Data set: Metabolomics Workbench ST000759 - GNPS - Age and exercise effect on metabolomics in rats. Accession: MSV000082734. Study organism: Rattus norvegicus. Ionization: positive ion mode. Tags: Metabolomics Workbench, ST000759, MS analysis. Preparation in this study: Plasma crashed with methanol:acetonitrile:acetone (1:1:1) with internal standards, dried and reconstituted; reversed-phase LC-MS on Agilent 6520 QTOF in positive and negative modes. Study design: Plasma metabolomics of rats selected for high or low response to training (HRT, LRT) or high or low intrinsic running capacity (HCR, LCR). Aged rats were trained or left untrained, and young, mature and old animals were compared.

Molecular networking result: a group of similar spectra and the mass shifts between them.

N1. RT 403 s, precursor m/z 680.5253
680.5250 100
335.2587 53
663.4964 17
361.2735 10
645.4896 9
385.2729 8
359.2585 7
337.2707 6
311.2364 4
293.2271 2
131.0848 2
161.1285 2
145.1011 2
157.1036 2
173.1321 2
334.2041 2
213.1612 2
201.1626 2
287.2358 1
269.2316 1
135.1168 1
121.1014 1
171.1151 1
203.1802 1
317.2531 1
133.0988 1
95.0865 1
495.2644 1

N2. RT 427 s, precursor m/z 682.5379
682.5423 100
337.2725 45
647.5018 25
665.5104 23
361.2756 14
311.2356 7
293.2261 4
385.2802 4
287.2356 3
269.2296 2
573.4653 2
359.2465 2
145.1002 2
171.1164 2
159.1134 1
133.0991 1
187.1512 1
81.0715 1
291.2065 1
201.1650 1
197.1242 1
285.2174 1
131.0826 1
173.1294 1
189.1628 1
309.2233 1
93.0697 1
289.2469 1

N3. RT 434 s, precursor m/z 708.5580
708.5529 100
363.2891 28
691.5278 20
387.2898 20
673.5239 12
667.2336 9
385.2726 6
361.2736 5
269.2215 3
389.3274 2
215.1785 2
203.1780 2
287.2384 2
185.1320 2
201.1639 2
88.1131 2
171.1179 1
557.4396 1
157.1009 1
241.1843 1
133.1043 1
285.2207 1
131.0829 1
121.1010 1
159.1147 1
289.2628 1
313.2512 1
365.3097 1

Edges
N2 vs N1: delta m/z 2.0126, +H2
N3 vs N1: delta m/z 28.0327, +C2H4

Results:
N1: [M+NH4]+ of DG 40:9, C43H66O5 (rule-based lipid annotation). Only the total of carbons and double bonds is known.
N2: The ion is C43H72NO5+. Class: Glycerolipids.
N3: diacylglycerol; DG 42:9; C45H70O5; [M+NH4]+.
